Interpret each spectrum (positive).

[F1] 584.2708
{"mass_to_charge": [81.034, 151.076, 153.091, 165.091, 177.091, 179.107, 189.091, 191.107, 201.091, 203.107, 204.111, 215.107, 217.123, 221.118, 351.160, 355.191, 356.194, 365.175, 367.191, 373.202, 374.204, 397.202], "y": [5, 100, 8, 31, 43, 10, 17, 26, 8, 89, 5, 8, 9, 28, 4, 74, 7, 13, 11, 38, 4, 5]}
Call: Main product ions: 355.191 C22H27O4+, 203.107 C13H15O2+, 177.091 C11H13O2+, 151.076 C9H11O2+. C28H42NO12+; most likely C28H38O12 as [M+NH4]+. No structure assigned. Class: Lignan glycosides. Estimated probability 0.99. Observed at 3.6 min.

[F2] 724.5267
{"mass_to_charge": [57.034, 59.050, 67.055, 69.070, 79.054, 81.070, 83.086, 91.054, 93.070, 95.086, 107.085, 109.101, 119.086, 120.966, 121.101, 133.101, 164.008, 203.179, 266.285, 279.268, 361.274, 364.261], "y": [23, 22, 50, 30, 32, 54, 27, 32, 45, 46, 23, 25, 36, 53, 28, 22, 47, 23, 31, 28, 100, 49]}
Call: Main product ions: 364.261 C18H39NO4P+, 361.274 C23H37O3+, 81.070 C6H9+, 67.055 C5H7+. [M+H]+ of PE O-36:5, C41H74NO7P. Estimated probability 0.96. Observed at 5.6 min.

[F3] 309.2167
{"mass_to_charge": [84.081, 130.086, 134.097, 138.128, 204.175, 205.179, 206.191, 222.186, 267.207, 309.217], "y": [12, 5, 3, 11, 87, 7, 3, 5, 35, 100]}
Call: Main product ions: 267.207 C15H27N2O2+, 222.186 C14H24NO+, 204.175 C14H22N+, 138.128 C9H16N+, 130.086 C6H12NO2+, 84.081 C5H10N+. C17H29N2O3+; most likely C17H28N2O3 as [M+H]+. No structure assigned. Class: Carboxylic acids and derivatives. Estimated probability 0.93. Observed at 4.6 min.
Chance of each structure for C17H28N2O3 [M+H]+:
  CCCCCc1cccn1CCCCC(NC(C)=O)C(=O)O (in silico): 0.13
  not listed: 0.87

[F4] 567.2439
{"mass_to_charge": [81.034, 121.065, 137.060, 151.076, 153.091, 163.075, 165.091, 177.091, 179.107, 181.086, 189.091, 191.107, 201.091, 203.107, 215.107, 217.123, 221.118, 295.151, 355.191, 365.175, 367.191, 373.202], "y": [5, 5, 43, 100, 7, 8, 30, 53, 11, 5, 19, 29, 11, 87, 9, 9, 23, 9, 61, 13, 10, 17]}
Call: C28H39O12+; most likely C28H38O12 as [M+H]+. No structure assigned. Estimated probability 0.99. Observed at 3.6 min.

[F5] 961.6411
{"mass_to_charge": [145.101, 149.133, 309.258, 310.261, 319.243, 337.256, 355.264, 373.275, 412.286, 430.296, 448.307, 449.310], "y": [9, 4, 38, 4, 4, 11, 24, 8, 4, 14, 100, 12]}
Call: Unknown. Observed at 4.2 min.

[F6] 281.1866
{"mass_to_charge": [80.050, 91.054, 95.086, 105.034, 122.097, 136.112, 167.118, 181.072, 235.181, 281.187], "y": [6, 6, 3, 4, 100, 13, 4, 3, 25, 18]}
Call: Peaks explained: 235.181 C14H23N2O+, 122.097 C8H12N+. C15H25N2O3+; most likely C15H24N2O3 as [M+H]+. No structure assigned. Class: Carboxylic acids and derivatives. Estimated probability 0.93. Observed at 4.2 min.

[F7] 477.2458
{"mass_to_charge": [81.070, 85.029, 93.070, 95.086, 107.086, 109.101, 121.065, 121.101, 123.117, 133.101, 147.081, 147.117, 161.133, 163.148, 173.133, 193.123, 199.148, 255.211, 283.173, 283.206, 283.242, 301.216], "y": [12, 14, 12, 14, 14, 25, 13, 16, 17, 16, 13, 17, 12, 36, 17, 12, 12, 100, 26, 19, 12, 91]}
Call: Peaks explained: 301.216 C20H29O2+, 255.211 C19H27+, 163.148 C12H19+, 109.101 C8H13+. Composition C26H37O8+; not identified further. Estimated probability 0.96. Observed at 4.0 min.

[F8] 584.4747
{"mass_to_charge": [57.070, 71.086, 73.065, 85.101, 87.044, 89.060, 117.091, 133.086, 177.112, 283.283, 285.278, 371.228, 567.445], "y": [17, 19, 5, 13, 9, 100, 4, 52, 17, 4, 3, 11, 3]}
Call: Peaks explained: 133.086 C6H13O3+, 89.060 C4H9O2+. Level 3: related to the [M+NH4]+ ion of Polidocanol, CCCCCCCCCCCCOCCOCCOCCOCCOCCOCCOCCOCCOCCO, with -O (-15.9949 Da). That gives C30H62O9 ([M+NH4]+). Most simply one oxygen fewer (a deoxy form), position undetermined. The formula is firmer than the structure. Observed at 5.7 min.

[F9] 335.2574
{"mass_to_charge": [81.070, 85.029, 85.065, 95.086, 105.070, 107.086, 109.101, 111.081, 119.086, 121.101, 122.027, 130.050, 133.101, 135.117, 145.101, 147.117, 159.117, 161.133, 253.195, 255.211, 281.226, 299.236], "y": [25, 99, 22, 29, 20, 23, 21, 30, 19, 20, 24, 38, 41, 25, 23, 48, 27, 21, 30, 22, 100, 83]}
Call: Fragment formulas: 281.226 C21H29+, 85.029 C4H5O2+. Composition C21H35O3+; not identified further. Class: Steroids and steroid derivatives. Estimated probability 1.00. Observed at 3.7 min.

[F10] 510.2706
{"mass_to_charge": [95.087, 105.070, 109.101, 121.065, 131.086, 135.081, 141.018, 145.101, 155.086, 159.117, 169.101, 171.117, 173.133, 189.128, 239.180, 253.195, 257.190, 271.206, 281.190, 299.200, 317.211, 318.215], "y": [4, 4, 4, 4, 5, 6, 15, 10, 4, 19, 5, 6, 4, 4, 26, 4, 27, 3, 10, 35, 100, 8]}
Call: Fragments: 317.211 C20H29O3+, 299.200 C20H27O2+. C26H40NO9+; most likely C26H36O9 as [M+NH4]+. No structure assigned. Estimated probability 0.97. Observed at 3.8 min.

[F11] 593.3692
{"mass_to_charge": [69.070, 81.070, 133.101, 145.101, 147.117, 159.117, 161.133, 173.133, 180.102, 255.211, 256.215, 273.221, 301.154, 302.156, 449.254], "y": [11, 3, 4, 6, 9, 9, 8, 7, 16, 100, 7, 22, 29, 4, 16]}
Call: Peaks explained: 449.254 C25H37O7+, 273.221 C19H29O+, 255.211 C19H27+, 159.117 C12H15+, 147.117 C11H15+, 69.070 C5H9+. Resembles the [M+H]+ spectrum of Timosaponin a1 (CC1CCC2(OC1)OC1CC3C4CCC5CC(OC6OC(CO)C(O)C(O)C6O)CCC5(C)C4CCC3(C)C1C2C, m/z 579.3891); the precursor differs by +O -H2. That gives C33H52O9 ([M+H]+). Suggests CH2 oxidized to a carbonyl. Treat the relationship as a lead only. Observed at 5.3 min.

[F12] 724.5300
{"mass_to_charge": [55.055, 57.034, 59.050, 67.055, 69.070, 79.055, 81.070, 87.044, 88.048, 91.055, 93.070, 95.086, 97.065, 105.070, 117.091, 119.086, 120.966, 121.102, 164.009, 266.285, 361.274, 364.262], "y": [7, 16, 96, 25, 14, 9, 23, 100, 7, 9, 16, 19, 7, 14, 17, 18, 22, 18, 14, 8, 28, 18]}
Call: Fragments: 361.274 C23H37O3+, 95.086 C7H11+, 87.044 C4H7O2+, 81.070 C6H9+, 67.055 C5H7+, 59.050 C3H7O+. C41H75NO7P+; most likely C41H74NO7P as [M+H]+. No structure assigned. Class: Glycerophospholipids. Estimated probability 0.96. Observed at 6.4 min.

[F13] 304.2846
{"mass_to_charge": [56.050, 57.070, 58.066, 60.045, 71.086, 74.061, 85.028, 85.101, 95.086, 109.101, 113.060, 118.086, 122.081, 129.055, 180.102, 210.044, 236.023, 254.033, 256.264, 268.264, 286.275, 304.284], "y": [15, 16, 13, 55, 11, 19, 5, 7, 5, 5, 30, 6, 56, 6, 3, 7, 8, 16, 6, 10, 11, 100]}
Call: Peaks explained: 122.081 C4H12NO3+, 113.060 C6H9O2+, 60.045 C2H6NO+. Composition C17H38NO3+; not identified further. Estimated probability 0.92. Observed at 4.7 min.
Chance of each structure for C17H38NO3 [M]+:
  CCCCCCCCCCCCC[N+](O)(CCO)CCO (in silico): 0.13
  not listed: 0.87

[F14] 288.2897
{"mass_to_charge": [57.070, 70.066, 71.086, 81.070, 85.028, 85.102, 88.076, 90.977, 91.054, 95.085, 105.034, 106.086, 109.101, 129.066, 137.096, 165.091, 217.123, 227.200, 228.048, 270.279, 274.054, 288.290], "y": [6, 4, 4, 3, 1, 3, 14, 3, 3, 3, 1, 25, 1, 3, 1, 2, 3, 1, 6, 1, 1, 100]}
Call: Assigned ions: 95.085 C7H11+, 81.070 C6H9+, 71.086 C5H11+, 57.070 C4H9+. Composition C17H38NO2+; not identified further. Estimated probability 1.00. Observed at 4.6 min.

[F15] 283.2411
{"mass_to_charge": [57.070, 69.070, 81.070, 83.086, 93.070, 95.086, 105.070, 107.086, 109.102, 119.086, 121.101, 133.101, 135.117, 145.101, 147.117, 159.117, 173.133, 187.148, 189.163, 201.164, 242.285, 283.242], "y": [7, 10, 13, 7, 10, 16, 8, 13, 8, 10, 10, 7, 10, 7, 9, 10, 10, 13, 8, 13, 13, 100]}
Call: Assigned ions: 201.164 C15H21+, 187.148 C14H19+, 121.101 C9H13+, 107.086 C8H11+, 95.086 C7H11+, 81.070 C6H9+. Composition C21H31+; not identified further. Estimated probability 0.95. Observed at 4.3 min.
Chance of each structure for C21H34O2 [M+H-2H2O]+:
  C=CC1CCC2C3C(O)CC4CC(O)CCC4(C)C3CCC12C: 0.13
  C=CC1CCC2C3CCC4CC(O)CCC4(C)C3CC(O)C12C: 0.09
  not listed: 0.78

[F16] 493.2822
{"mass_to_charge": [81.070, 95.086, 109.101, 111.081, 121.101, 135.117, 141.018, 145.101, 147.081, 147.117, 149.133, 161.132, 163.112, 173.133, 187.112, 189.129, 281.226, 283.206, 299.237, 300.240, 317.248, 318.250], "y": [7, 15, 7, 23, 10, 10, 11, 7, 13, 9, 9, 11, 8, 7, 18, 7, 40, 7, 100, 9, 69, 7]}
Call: Peaks explained: 317.248 C21H33O2+, 299.237 C21H31O+, 281.226 C21H29+, 187.112 C13H15O+, 111.081 C7H11O+, 95.086 C7H11+. Composition C27H41O8+; not identified further. Class: Steroids and steroid derivatives. Estimated probability 0.99. Observed at 4.1 min.

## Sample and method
Organism: Homo sapiens
MS platform: Q Exactive
Run details: material: urine; extract: methanol; method: C18 positive ESI, Q Exactive; clinical group: healthy
Project: Amerindians UrbanizationGradient
